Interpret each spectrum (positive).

{"Spectrum": "S1", "ChargeState": "1+", "ParentMz": 271.1539, "mz": [119.0856, 161.0962, 161.1325, 179.1068, 189.0911, 189.1276, 193.1224, 207.1018, 207.1382, 239.1645], "intensity": [35, 57, 48, 73, 45, 39, 37, 43, 100, 38], "assignment": ["C9H11+", "C11H13O+", "C12H17+", "C11H15O2+ (loss of C3H8O3)", "C12H13O2+ (loss of C2H10O3)", "C13H17O+ (loss of CH6O4)", "C12H17O2+ (loss of C2H6O3)", "C12H15O3+ (loss of C2H8O2)", "C13H19O2+ (loss of CH2O2 + H2O)", ""]}
Result: The ion is C14H23O5+. Retention time: 17.3 min.

{"Spectrum": "S2", "ChargeState": "1+", "ParentMz": 169.1223, "mz": [81.0700, 83.0856, 107.0856, 109.0649, 109.1013, 123.1169, 133.1013, 141.0911, 151.1118, 169.1224], "intensity": [100, 26, 42, 82, 34, 97, 30, 29, 36, 28], "assignment": ["C6H9+ (loss of C4H8O2)", "C6H11+ (loss of C4H6O2)", "C8H11+ (loss of C2H6O2)", "C7H9O+ (loss of C3H8O)", "C8H13+ (loss of C2H4O2)", "C9H15+ (loss of CH2O2)", "C10H13+ (loss of 2 H2O)", "C8H13O2+ (loss of C2H4)", "C10H15O+ (loss of H2O)", "C10H17O2+ precursor"]}
Result: The ion is C10H17O2+. May be an in-source fragment. Retention time: 17.3 min.

{"Spectrum": "S3", "ChargeState": "1+", "ParentMz": 255.1227, "mz": [107.0492, 115.0390, 121.1012, 163.1118, 173.0962, 191.1068, 195.1017, 195.1380, 205.1225, 223.0966], "intensity": [24, 23, 23, 37, 28, 27, 100, 34, 30, 27], "assignment": ["C7H7O+", "C5H7O3+", "C9H13+", "C11H15O+ (loss of C2H4O4)", "C12H13O+ (loss of CH6O4)", "C12H15O2+ (loss of CH2O2 + H2O)", "C11H15O3+ (loss of C2H4O2)", "", "", "C12H15O4+ (loss of CH4O)"]}
Result: The ion is C13H19O5+. Retention time: 17.3 min.

{"Spectrum": "S4", "ChargeState": "1+", "ParentMz": 253.1434, "mz": [129.0910, 147.1170, 175.1119, 179.1067, 193.0861, 193.1224, 203.1066, 221.1173, 235.1330, 253.1433], "intensity": [22, 23, 27, 35, 22, 59, 21, 100, 27, 77], "assignment": ["C7H13O2+", "C11H15+", "C12H15O+ (loss of C2H6O3)", "C11H15O2+ (loss of C3H6O2)", "C11H13O3+ (loss of C3H8O)", "C12H17O2+ (loss of C2H4O2)", "C13H15O2+ (loss of CH6O2)", "C13H17O3+ (loss of CH4O)", "C14H19O3+ (loss of H2O)", "C14H21O4+ precursor"]}
Result: The ion is C14H21O4+. Retention time: 17.3 min.

{"Spectrum": "S5", "ChargeState": "1+", "ParentMz": 255.1590, "mz": [121.1012, 163.1117, 173.0961, 177.1274, 191.1066, 195.1016, 195.1380, 205.1225, 223.0965, 255.1577], "intensity": [28, 44, 30, 30, 35, 100, 41, 39, 33, 33], "assignment": ["C9H13+", "C11H15O+ (loss of C3H8O3)", "C12H13O+ (loss of C2H10O3)", "C12H17O+ (loss of C2H6O3)", "C12H15O2+ (loss of C2H8O2)", "C11H15O3+ (loss of C3H8O)", "C12H19O2+ (loss of C2H4O2)", "C13H17O2+ (loss of CH6O2)", "", "C14H23O4+ precursor"]}
Result: The ion is C14H23O4+. Retention time: 17.3 min.

{"Spectrum": "S6", "ChargeState": "1+", "ParentMz": 267.1591, "mz": [161.0962, 165.0911, 165.1275, 189.0911, 207.1018, 207.1381, 221.1175, 235.1330, 249.1488, 267.1591], "intensity": [36, 72, 60, 45, 44, 42, 37, 62, 64, 100], "assignment": ["C11H13O+", "C10H13O2+", "C11H17O+", "C12H13O2+ (loss of C3H10O2)", "C12H15O3+ (loss of C3H8O)", "C13H19O2+ (loss of C2H4O2)", "C13H17O3+ (loss of C2H6O)", "C14H19O3+ (loss of CH4O)", "C15H21O3+ (loss of H2O)", "C15H23O4+ precursor"]}
Result: The ion is C15H23O4+. Retention time: 17.3 min.

{"Spectrum": "S7", "ChargeState": "1+", "ParentMz": 211.1328, "mz": [109.1012, 123.0441, 123.1169, 133.1013, 137.0962, 151.1118, 169.1223, 179.1068, 193.1225, 211.1330], "intensity": [20, 43, 26, 23, 27, 42, 27, 100, 53, 70], "assignment": ["C8H13+", "C7H7O2+ (loss of C5H12O)", "C9H15+ (loss of C3H4O3)", "C10H13+ (loss of C2H6O3)", "C9H13O+ (loss of C3H6O2)", "C10H15O+ (loss of C2H4O2)", "", "C11H15O2+ (loss of CH4O)", "C12H17O2+ (loss of H2O)", "C12H19O3+ precursor"]}
Result: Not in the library, but it fragments like Methyl jasmonate (CCC=CCC1C(=O)CCC1CC(=O)OC) offset by -14.0157 = -CH2. 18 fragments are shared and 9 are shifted. So [M+H]+ of C12H18O3. The scaffold is a hypothesis. Retention time: 17.3 min.

{"Spectrum": "S8", "ChargeState": "1+", "ParentMz": 274.2012, "mz": [95.0492, 163.1117, 164.1152, 197.1537, 207.1381, 210.1210, 225.1130, 225.1486, 239.1643, 257.1749], "intensity": [11, 4, 7, 6, 40, 4, 7, 100, 15, 4], "assignment": ["C6H7O+", "", "", "C12H21O2+ (loss of C2H7NO2)", "C13H19O2+ (loss of CH9NO2)", "", "", "C13H21O3+ (loss of CH7NO)", "C14H23O3+ (loss of H2O + NH3)", "C14H25O4+ (loss of NH3)"]}
Result: Likely formula C14H24O4 ([M+NH4]+, ion C14H28NO4+). Retention time: 17.3 min.

{"Spectrum": "S9", "ChargeState": "1+", "ParentMz": 273.1696, "mz": [111.0441, 121.1012, 125.0598, 135.1170, 145.1013, 163.1118, 191.1067, 195.1381, 209.1173, 241.1439], "intensity": [20, 26, 27, 27, 16, 100, 34, 54, 42, 26], "assignment": ["C6H7O2+", "C9H13+", "C7H9O2+", "C10H15+", "C11H13+", "C11H15O+", "C12H15O2+ (loss of C2H10O3)", "C12H19O2+ (loss of C2H6O3)", "C12H17O3+ (loss of C2H8O2)", "C13H21O4+ (loss of CH4O)"]}
Result: Likely formula C14H24O5 ([M+H]+, ion C14H25O5+). Retention time: 17.3 min.

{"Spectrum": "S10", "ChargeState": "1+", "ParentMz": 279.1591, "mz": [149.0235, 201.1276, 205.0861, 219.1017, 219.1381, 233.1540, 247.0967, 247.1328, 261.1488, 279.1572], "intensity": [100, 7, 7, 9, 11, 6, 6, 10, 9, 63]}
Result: No annotation. Retention time: 17.3 min.

{"Spectrum": "S11", "ChargeState": "1+", "ParentMz": 215.1278, "mz": [81.0699, 95.0856, 109.1012, 123.0804, 127.1118, 151.0754, 151.1482, 155.1066, 183.1017, 197.1537], "intensity": [38, 100, 48, 86, 61, 73, 47, 90, 52, 49], "assignment": ["C6H9+", "C7H11+", "C8H13+", "C8H11O+ (loss of C3H8O3)", "C8H15O+ (loss of C3H4O3)", "C9H11O2+ (loss of C2H8O2)", "", "C9H15O2+ (loss of C2H4O2)", "C10H15O3+ (loss of CH4O)", ""]}
Result: Likely formula C11H18O4 ([M+H]+, ion C11H19O4+). Retention time: 17.4 min.

{"Spectrum": "S12", "ChargeState": "1+", "ParentMz": 299.1488, "mz": [93.0699, 139.0754, 165.0912, 189.0910, 207.1018, 221.1537, 235.0965, 249.1487, 267.1229, 267.1591], "intensity": [100, 31, 25, 22, 24, 18, 24, 49, 24, 23], "assignment": ["C7H9+", "C8H11O2+", "C10H13O2+", "C12H13O2+", "C12H15O3+ (loss of C3H8O3)", "C14H21O2+ (loss of CH2O4)", "C13H15O4+ (loss of C2H8O2)", "", "C14H19O5+ (loss of CH4O)", ""]}
Result: The ion is C15H23O6+. Retention time: 17.4 min.

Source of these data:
Listed for the study as a whole: Synechococcus, environmental samples
Acquired on: Q Exactive HF
Preparation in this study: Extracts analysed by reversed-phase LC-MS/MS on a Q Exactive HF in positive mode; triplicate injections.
Run details: method: positive mode LC-MS/MS, Q Exactive HF
Study: DOM Interlab-LCMS 2021 - Lab24
